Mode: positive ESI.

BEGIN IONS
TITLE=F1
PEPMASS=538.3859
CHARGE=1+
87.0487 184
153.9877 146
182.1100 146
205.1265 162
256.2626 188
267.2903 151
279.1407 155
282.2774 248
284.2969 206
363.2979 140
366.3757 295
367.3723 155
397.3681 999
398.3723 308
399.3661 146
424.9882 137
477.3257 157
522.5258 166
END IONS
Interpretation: LPE 22:0, C27H56NO7P, [M+H]+; lysophosphatidylethanolamine by its class-specific fragments. Observed at 8.9 min.
Fragment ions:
256.2626 C16H34NO+
282.2774 C18H36NO+
284.2969 C18H38NO+
366.3757 C24H48NO+
397.3681 C25H49O3+

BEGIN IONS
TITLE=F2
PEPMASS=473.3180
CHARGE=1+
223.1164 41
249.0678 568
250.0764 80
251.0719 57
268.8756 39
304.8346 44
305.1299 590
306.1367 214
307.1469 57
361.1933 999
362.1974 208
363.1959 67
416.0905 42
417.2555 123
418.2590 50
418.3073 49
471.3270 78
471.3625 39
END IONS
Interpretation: Ion C29H46O3P+, likely [M+H]+ of C29H45O3P; structure open. Class: Benzene and substituted derivatives. (p = 0.91). Observed at 9.8 min.
Fragment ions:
305.1299 C17H22O3P+
307.1469 C17H24O3P+
361.1933 C21H30O3P+
417.2555 C25H38O3P+
Candidates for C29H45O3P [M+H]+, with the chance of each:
CC(C)(C)c1ccc(OP(C)(=O)Oc2ccc(C(C)(C)C)cc2C(C)(C)C)c(C(C)(C)C)c1: 25%
bis(2,4-ditert-butylphenyl) methyl phosphite, COP(Oc1ccc(C(C)(C)C)cc1C(C)(C)C)Oc1ccc(C(C)(C)C)cc1C(C)(C)C: 14%
Cc1cc(C(C)(C)C)c(OP(O)Oc2ccc(C(C)(C)C)cc2C(C)(C)C)c(C(C)(C)C)c1: 11%
not listed: 50%

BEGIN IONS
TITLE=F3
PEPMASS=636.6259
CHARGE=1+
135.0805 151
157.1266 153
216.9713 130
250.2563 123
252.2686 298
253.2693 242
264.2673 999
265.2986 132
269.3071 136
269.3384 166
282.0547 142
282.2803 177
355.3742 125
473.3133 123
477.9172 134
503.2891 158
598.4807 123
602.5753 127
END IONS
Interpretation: [M+H]+ of Cer 18:1;O2/23:0, C41H81NO3 (rule-based lipid annotation). Double-bond positions are not determined. Observed at 10.8 min.
Fragment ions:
135.0805 C9H11O+
252.2686 C17H34N+
264.2673 C18H34N+
282.2803 C18H36NO+

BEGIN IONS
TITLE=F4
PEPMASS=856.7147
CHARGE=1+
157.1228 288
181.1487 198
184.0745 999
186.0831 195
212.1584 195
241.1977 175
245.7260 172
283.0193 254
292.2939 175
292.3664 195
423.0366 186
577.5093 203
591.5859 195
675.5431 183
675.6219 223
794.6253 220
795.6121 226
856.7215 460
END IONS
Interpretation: Lipid: PC O-42:2 (C50H98NO7P, [M+H]+). Observed at 8.9 min.
Fragment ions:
157.1228 C9H17O2+
856.7215 C50H99NO7P+ precursor

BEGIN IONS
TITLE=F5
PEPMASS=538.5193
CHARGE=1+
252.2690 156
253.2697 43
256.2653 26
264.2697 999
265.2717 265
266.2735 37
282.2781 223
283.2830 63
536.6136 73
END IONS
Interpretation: Cer 18:1;O2/16:0, C34H67NO3, [M+H]+; ceramide by its class-specific fragments. Observed at 12.5 min.
Fragment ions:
252.2690 C17H34N+
264.2697 C18H34N+
282.2781 C18H36NO+

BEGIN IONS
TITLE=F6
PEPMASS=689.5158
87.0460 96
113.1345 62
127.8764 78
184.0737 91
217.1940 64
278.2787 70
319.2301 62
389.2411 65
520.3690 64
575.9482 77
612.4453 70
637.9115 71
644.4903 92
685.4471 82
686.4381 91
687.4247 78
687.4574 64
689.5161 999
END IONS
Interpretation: Unassigned. Observed at 10.0 min.

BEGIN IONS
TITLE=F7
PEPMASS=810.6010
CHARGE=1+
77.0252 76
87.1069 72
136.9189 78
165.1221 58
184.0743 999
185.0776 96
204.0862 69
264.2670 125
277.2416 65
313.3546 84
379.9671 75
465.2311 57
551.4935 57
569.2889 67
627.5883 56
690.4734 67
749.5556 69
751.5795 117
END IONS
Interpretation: PC 38:4, C46H84NO8P, [M+H]+; phosphatidylcholine by its class-specific fragments. Sum composition; the individual chains are not resolved. Observed at 7.8 min.
Fragment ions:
204.0862 C8H14NO5+
264.2670 C18H34N+

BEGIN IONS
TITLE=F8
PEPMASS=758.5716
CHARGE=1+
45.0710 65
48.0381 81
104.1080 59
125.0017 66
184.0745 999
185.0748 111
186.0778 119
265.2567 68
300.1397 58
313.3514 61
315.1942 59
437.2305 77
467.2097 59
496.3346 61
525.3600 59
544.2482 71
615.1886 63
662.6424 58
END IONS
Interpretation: [M+H]+ of PC 34:2, C42H80NO8P (rule-based lipid annotation). Observed at 7.1 min.
Fragment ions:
45.0710 C3H9+
104.1080 C5H14NO+
437.2305 C20H38O8P+

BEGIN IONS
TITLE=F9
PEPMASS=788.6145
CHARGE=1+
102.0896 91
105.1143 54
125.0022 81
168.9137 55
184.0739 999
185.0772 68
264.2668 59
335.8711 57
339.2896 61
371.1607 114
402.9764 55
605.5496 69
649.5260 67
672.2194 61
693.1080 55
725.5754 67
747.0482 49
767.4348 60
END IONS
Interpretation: [M+H]+ of PC 36:1, C44H86NO8P (rule-based lipid annotation). Observed at 7.0 min.
Fragment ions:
184.0739 C5H15NO4P+
264.2668 C18H34N+
339.2896 C21H39O3+
371.1607 C18H28O6P+
605.5496 C39H73O4+

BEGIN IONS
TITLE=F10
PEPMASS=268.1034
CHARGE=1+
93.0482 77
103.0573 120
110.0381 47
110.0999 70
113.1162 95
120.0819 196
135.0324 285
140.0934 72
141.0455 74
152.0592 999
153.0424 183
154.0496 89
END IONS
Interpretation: Ion C10H14N5O4+, likely [M+H]+ of C10H13N5O4; structure open. (p = 0.92). Observed at 0.7 min.
Fragment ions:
120.0819 C8H10N+
140.0934 C5H10N5+
141.0455 C9H5N2+
154.0496 C7H8NO3+

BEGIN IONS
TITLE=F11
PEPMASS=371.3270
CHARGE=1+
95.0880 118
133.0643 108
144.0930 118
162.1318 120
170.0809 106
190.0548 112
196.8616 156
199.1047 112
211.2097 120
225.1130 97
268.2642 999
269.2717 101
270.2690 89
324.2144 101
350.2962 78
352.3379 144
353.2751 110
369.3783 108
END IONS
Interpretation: Composition C21H43N2O3+; not identified further. (p = 0.92). Observed at 6.1 min.
Fragment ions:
133.0643 C9H9O+
170.0809 C8H12NO3+
268.2642 C17H34NO+

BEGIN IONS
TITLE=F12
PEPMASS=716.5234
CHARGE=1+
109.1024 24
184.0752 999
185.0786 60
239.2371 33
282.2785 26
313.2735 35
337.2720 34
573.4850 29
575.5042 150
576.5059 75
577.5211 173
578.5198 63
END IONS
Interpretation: Composition C39H75NO8P+; not identified further. Class: Glycerophospholipids. (p = 1.00). Observed at 9.2 min.
Fragment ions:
184.0752 C12H10NO+
575.5042 C37H67O4+
577.5211 C37H69O4+

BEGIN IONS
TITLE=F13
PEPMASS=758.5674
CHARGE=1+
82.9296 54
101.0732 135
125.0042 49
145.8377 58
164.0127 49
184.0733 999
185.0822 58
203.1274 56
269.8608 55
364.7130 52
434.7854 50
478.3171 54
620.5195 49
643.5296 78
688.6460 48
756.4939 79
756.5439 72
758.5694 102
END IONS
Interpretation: [M+H]+ of PC 34:2, C42H80NO8P. (p = 1.00). Observed at 13.1 min.
Fragment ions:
184.0733 C5H15NO4P+
185.0822 C9H13O4+
203.1274 C10H19O4+
620.5195 C38H71NO3P+
643.5296 C41H71O5+
758.5694 C42H81NO8P+ precursor

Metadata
Study organism: Homo sapiens
Instrument: maXis
Preparation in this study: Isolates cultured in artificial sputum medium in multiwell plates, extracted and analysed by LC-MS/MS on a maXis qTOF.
Medium: artificial sputum medium
Material: culture
Data set: CF Strains ASM Media
